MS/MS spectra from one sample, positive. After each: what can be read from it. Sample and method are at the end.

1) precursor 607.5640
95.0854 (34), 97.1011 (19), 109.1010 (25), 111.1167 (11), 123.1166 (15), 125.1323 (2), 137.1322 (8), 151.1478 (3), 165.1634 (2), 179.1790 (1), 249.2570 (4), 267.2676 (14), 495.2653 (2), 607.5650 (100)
Composition C39H75O4+; not identified further. Eluted at 65.7 min.
Assigned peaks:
- 95.0854 C7H11+
- 97.1011 C7H13+
- 109.1010 C8H13+
- 111.1167 C8H15+
- 123.1166 C9H15+
- 125.1323 C9H17+
- 137.1322 C10H17+
- 151.1478 C11H19+
- 165.1634 C12H21+
- 249.2570 C18H33+
- 267.2676 C18H35O+
- 607.5650 C39H75O4+ (precursor)

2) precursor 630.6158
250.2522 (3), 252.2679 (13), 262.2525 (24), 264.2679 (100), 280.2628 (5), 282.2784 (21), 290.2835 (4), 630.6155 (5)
ceramide; Cer 18:1;O2/24:1; C42H81NO3; [M+H-H2O]+. Double-bond positions are not determined. Eluted at 65.0 min.
Assigned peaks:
- 252.2679 C17H34N+
- 262.2525 C18H32N+
- 264.2679 C18H34N+
- 280.2628 C18H34NO+
- 282.2784 C18H36NO+
- 630.6155 C42H80NO2+ (precursor)

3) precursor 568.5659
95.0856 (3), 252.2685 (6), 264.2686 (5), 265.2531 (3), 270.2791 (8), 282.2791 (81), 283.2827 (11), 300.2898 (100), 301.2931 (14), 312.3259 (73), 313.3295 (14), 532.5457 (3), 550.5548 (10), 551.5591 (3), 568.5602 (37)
Composition C36H74NO3+; not identified further. Eluted at 63.8 min.
Assigned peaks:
- 252.2685 C17H34N+
- 264.2686 C18H34N+
- 270.2791 C17H36NO+
- 282.2791 C18H36NO+
- 300.2898 C18H38NO2+
- 312.3259 C20H42NO+
- 550.5548 C36H72NO2+ loss of H2O
- 568.5602 C36H74NO3+ (precursor)

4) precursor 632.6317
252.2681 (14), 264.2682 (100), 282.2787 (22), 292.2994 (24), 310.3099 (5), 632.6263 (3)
Fragments are those of a ceramide. Mass fits Cer 18:1;O2/24:0, C42H83NO3, as [M+H-H2O]+. Eluted at 66.0 min.
Assigned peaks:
- 252.2681 C17H34N+
- 264.2682 C18H34N+
- 282.2787 C18H36NO+
- 292.2994 C20H38N+
- 310.3099 C20H40NO+
- 632.6263 C42H82NO2+ (precursor)

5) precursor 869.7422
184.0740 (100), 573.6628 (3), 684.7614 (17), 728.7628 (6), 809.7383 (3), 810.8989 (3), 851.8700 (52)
[M+H]+ of SM 46:2;O2, C51H101N2O6P (rule-based lipid annotation). Eluted at 65.7 min.
Assigned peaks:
- 184.0740 C5H15NO4P+
- 728.7628 C50H98NO+ loss of CH4NO5P

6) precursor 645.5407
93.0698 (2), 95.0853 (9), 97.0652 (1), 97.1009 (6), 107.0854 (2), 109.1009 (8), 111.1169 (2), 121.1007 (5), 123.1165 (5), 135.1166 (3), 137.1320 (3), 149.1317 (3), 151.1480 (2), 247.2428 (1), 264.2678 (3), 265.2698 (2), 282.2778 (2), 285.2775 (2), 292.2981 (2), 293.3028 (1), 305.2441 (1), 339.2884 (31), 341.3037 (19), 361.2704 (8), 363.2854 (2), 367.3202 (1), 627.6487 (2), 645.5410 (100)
Likely formula C39H74O5 ([M+Na]+, ion C39H74NaO5+). Likely class: Glycerolipids. Eluted at 64.2 min.
Assigned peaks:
- 93.0698 C7H9+
- 95.0853 C7H11+
- 97.1009 C7H13+
- 107.0854 C8H11+
- 109.1009 C8H13+
- 111.1169 C8H15+
- 121.1007 C9H13+
- 123.1165 C9H15+
- 135.1166 C10H15+
- 137.1320 C10H17+
- 149.1317 C11H17+
- 151.1480 C11H19+
- 285.2775 C18H37O2+
- 339.2884 C21H39O3+
- 341.3037 C21H41O3+
- 361.2704 C21H38NaO3+
- 363.2854 C21H40NaO3+
- 645.5410 C39H74NaO5+ (precursor)

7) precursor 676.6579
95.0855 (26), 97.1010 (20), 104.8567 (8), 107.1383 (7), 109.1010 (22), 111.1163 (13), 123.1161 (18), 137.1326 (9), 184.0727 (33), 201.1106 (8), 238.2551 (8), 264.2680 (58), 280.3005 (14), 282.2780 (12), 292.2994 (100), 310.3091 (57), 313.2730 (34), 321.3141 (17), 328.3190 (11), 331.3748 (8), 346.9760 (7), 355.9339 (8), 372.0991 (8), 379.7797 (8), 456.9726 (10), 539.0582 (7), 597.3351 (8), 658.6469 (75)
ceramide; Cer 44:2;O2; C44H85NO3; [M+H]+. Eluted at 66.0 min.
Assigned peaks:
- 95.0855 C7H11+
- 97.1010 C7H13+
- 109.1010 C8H13+
- 111.1163 C8H15+
- 123.1161 C9H15+
- 137.1326 C10H17+
- 264.2680 C18H34N+
- 280.3005 C19H38N+
- 282.2780 C18H36NO+
- 292.2994 C20H38N+
- 310.3091 C20H40NO+
- 313.2730 C19H37O3+
- 321.3141 C22H41O+
- 328.3190 C20H42NO2+
- 658.6469 C44H84NO2+ loss of H2O

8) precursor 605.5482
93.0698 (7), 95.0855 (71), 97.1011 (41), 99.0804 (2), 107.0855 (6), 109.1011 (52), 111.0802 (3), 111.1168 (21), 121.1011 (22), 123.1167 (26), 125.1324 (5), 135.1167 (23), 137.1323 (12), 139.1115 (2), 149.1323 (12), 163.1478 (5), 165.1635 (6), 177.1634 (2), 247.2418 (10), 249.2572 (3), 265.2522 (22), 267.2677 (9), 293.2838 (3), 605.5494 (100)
Likely formula C39H74O5 ([M+H-H2O]+, ion C39H73O4+). Likely class: Glycerolipids. Eluted at 64.1 min.
Assigned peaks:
- 93.0698 C7H9+
- 95.0855 C7H11+
- 97.1011 C7H13+
- 107.0855 C8H11+
- 109.1011 C8H13+
- 111.1168 C8H15+
- 121.1011 C9H13+
- 123.1167 C9H15+
- 125.1324 C9H17+
- 135.1167 C10H15+
- 137.1323 C10H17+
- 149.1323 C11H17+
- 163.1478 C12H19+
- 165.1635 C12H21+
- 247.2418 C18H31+
- 265.2522 C18H33O+
- 267.2677 C18H35O+
- 605.5494 C39H73O4+ (precursor)

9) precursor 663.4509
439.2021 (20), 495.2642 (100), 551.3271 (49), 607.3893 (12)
Neutral formula C42H63O4P ([M+H]+); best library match Tris(2,4-di-tert-butylphenyl)phosphate, SMILES CC(C)(C)c1ccc(OP(=O)(Oc2ccc(C(C)(C)C)cc2C(C)(C)C)Oc2ccc(C(C)(C)C)cc2C(C)(C)C)c(C(C)(C)C)c1. Eluted at 64.9 min.
Assigned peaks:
- 439.2021 C26H32O4P+
- 495.2642 C30H40O4P+ loss of C12H24
- 551.3271 C34H48O4P+ loss of C8H16
- 607.3893 C38H56O4P+ loss of C4H8

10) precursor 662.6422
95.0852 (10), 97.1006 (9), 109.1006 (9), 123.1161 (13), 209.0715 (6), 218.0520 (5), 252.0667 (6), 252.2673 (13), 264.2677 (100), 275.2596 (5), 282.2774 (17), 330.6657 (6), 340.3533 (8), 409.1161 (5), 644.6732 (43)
ceramide; Cer 18:1;O2/25:1; C43H83NO3; [M+H]+. Eluted at 65.3 min.
Assigned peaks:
- 95.0852 C7H11+
- 97.1006 C7H13+
- 109.1006 C8H13+
- 123.1161 C9H15+
- 252.2673 C17H34N+
- 264.2677 C18H34N+
- 282.2774 C18H36NO+

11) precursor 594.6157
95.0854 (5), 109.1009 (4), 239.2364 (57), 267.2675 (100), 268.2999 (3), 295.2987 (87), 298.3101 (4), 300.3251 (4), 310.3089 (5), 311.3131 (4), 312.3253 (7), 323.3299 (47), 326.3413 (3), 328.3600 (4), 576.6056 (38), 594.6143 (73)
Best formula C39H79NO2 as [M+H]+; not identified further. Eluted at 65.2 min.
Assigned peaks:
- 95.0854 C7H11+
- 239.2364 C16H31O+
- 267.2675 C18H35O+
- 295.2987 C20H39O+
- 310.3089 C20H40NO+
- 312.3253 C20H42NO+
- 323.3299 C22H43O+
- 576.6056 C39H78NO+ loss of H2O
- 594.6143 C39H80NO2+ (precursor)

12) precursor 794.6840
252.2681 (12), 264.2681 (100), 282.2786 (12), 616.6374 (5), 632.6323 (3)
Likely formula C48H93NO8 ([M+H-H2O]+, ion C48H92NO7+). Likely class: Sphingolipids. Eluted at 64.2 min.
Assigned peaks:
- 252.2681 C17H34N+
- 264.2681 C18H34N+
- 282.2786 C18H36NO+
- 616.6374 C42H82NO+ loss of C6H10O6

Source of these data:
Sample origin: Homo sapiens
Acquired on: LTQ Orbitrap Velos
Study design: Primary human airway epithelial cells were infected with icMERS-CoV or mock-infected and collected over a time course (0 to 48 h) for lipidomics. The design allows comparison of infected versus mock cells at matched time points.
Preparation in this study: MPLEx chloroform/methanol extraction; lipid (organic) phase analysed by LC-MS/MS on LTQ Orbitrap Velos, positive mode, HSS T3 column.
Run details: treatment: mock infection; time: 48 h; material: primary human airway epithelial cells; method: lipidomics, positive mode, LTQ Orbitrap Velos, HSS T3 column; extract: MPLEx chloroform/methanol, organic phase
Title: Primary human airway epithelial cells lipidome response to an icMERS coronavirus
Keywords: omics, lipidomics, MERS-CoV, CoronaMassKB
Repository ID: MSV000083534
